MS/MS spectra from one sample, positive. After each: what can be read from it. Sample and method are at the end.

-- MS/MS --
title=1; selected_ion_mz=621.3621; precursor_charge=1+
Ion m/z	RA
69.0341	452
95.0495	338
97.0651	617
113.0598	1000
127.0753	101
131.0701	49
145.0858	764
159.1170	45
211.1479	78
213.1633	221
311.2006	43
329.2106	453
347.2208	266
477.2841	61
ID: Composition C34H53O10+; not identified further. Class: Steroids and steroid derivatives. Eluted at 396 s.
Ranked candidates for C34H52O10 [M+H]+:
- COC1CC(OC2C(O)CC(OC3CCC4(C)C(=CCC5C4CCC46C(=O)OC(C)C4CCC56O)C3)OC2C)OC(C)C1O, p=12%
- other, p=88%
Annotated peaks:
- m/z 69.0341 C4H5O+
- m/z 95.0495 C6H7O+
- m/z 97.0651 C6H9O+
- m/z 113.0598 C6H9O2+
- m/z 127.0753 C7H11O2+
- m/z 131.0701 C6H11O3+
- m/z 145.0858 C7H13O3+
- m/z 159.1170 C12H15+
- m/z 211.1479 C16H19+
- m/z 213.1633 C16H21+
- m/z 311.2006 C21H27O2+
- m/z 329.2106 C21H29O3+
- m/z 347.2208 C21H31O4+
- m/z 477.2841 C27H41O7+

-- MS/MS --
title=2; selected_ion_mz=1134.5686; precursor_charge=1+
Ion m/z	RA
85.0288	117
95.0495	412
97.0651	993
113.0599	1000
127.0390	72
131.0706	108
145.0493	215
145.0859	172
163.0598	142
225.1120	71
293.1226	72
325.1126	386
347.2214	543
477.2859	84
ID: Ion C54H88NO24+, likely [M+NH4]+ of C54H84O24; structure open. Eluted at 402 s.
Annotated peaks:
- m/z 85.0288 C4H5O2+
- m/z 95.0495 C6H7O+
- m/z 97.0651 C6H9O+
- m/z 113.0599 C6H9O2+
- m/z 127.0390 C6H7O3+
- m/z 131.0706 C6H11O3+
- m/z 145.0859 C7H13O3+
- m/z 163.0598 C6H11O5+
- m/z 225.1120 C12H17O4+
- m/z 293.1226 C12H21O8+
- m/z 325.1126 C12H21O10+
- m/z 347.2214 C21H31O4+
- m/z 477.2859 C27H41O7+

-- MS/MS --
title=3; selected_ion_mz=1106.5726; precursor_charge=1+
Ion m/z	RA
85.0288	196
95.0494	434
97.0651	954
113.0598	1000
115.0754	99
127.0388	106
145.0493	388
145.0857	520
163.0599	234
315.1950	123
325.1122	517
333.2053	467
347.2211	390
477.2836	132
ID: Ion C53H88NO23+, likely [M+NH4]+ of C53H84O23; structure open. Class: Organooxygen compounds. Eluted at 395 s.
Annotated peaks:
- m/z 85.0288 C4H5O2+
- m/z 95.0494 C6H7O+
- m/z 97.0651 C6H9O+
- m/z 113.0598 C6H9O2+
- m/z 115.0754 C6H11O2+
- m/z 127.0388 C6H7O3+
- m/z 145.0857 C7H13O3+
- m/z 163.0599 C6H11O5+
- m/z 315.1950 C20H27O3+
- m/z 325.1122 C12H21O10+
- m/z 333.2053 C20H29O4+
- m/z 347.2211 C21H31O4+
- m/z 477.2836 C27H41O7+

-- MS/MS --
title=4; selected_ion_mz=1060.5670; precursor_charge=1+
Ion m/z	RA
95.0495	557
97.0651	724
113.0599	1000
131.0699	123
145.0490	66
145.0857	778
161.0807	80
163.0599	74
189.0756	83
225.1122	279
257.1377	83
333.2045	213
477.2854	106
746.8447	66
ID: Ion C52H86NO21+, likely [M+NH4]+ of C52H82O21; structure open. Eluted at 398 s.
Annotated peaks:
- m/z 95.0495 C6H7O+
- m/z 97.0651 C6H9O+
- m/z 113.0599 C6H9O2+
- m/z 131.0699 C6H11O3+
- m/z 145.0857 C7H13O3+
- m/z 161.0807 C7H13O4+
- m/z 163.0599 C6H11O5+
- m/z 189.0756 C8H13O5+
- m/z 225.1122 C12H17O4+
- m/z 257.1377 C13H21O5+
- m/z 333.2045 C20H29O4+
- m/z 477.2854 C27H41O7+

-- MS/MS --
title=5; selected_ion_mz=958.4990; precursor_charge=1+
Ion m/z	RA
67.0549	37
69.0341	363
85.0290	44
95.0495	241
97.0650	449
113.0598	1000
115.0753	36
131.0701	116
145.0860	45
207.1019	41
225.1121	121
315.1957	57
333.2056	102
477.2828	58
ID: Ion C47H76NO19+, likely [M+NH4]+ of C47H72O19; structure open. Eluted at 400 s.
Annotated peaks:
- m/z 69.0341 C4H5O+
- m/z 85.0290 C4H5O2+
- m/z 95.0495 C6H7O+
- m/z 97.0650 C6H9O+
- m/z 113.0598 C6H9O2+
- m/z 131.0701 C6H11O3+
- m/z 145.0860 C7H13O3+
- m/z 207.1019 C12H15O3+
- m/z 225.1121 C12H17O4+
- m/z 315.1957 C20H27O3+
- m/z 333.2056 C20H29O4+
- m/z 477.2828 C27H41O7+

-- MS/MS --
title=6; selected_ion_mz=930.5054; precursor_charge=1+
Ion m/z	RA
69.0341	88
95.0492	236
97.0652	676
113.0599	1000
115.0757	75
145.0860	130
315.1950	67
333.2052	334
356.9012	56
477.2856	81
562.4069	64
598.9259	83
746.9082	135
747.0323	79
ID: Ion C46H76NO18+, likely [M+NH4]+ of C46H72O18; structure open. Eluted at 399 s.
Annotated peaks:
- m/z 69.0341 C4H5O+
- m/z 95.0492 C6H7O+
- m/z 97.0652 C6H9O+
- m/z 113.0599 C6H9O2+
- m/z 115.0757 C6H11O2+
- m/z 145.0860 C7H13O3+
- m/z 315.1950 C20H27O3+
- m/z 333.2052 C20H29O4+
- m/z 477.2856 C27H41O7+

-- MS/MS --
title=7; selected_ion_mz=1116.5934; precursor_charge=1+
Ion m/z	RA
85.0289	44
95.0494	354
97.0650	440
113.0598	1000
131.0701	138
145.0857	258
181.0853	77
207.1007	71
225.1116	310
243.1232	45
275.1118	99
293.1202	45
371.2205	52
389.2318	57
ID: Ion C55H90NO22+, likely [M+NH4]+ of C55H86O22; structure open. Eluted at 403 s.
Ranked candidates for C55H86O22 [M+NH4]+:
- COC1=C(OC2CC(OC)C(OC3CC(OC)C(OC4OC(C)C(OC5OC(CO)C(O)C(O)C5O)C(OC)C4O)C(C)O3)C(C)O2)C(C)OC(OC2CCC3(C)C(=CCC4C3CCC3(C)C5C6COC5(C)OC43O6)C2)C1, p=10%
- other, p=90%
Annotated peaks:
- m/z 85.0289 C4H5O2+
- m/z 95.0494 C6H7O+
- m/z 97.0650 C6H9O+
- m/z 113.0598 C6H9O2+
- m/z 131.0701 C6H11O3+
- m/z 145.0857 C7H13O3+
- m/z 181.0853 C10H13O3+
- m/z 207.1007 C12H15O3+
- m/z 225.1116 C12H17O4+
- m/z 243.1232 C12H19O5+
- m/z 275.1118 C12H19O7+
- m/z 371.2205 C23H31O4+
- m/z 389.2318 C23H33O5+

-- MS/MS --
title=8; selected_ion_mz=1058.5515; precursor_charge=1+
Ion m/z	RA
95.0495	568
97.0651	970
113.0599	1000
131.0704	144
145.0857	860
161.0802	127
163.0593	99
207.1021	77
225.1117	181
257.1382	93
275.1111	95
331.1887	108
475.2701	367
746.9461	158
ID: Ion C52H84NO21+, likely [M+NH4]+ of C52H80O21; structure open. Class: Organooxygen compounds. Eluted at 395 s.
Ranked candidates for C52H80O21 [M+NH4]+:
- COC1CC(OC2CC3=CCC4C(=O)C(c5ccoc5C)CCC4C3(C)CC2O)OC(C)C1OC1CC(O)C(OC2CC(O)C(OC3CC(OC)C(OC4OC(CO)C(O)C(O)C4O)C(C)O3)C(C)O2)C(C)O1 (in silico), p=19%
- other, p=81%
Annotated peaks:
- m/z 95.0495 C6H7O+
- m/z 97.0651 C6H9O+
- m/z 113.0599 C6H9O2+
- m/z 131.0704 C6H11O3+
- m/z 145.0857 C7H13O3+
- m/z 161.0802 C7H13O4+
- m/z 163.0593 C6H11O5+
- m/z 207.1021 C12H15O3+
- m/z 225.1117 C12H17O4+
- m/z 257.1382 C13H21O5+
- m/z 275.1111 C12H19O7+
- m/z 331.1887 C20H27O4+
- m/z 475.2701 C27H39O7+

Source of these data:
Source: Pachypodium succulentum
MS platform: Orbitrap Fusion
Study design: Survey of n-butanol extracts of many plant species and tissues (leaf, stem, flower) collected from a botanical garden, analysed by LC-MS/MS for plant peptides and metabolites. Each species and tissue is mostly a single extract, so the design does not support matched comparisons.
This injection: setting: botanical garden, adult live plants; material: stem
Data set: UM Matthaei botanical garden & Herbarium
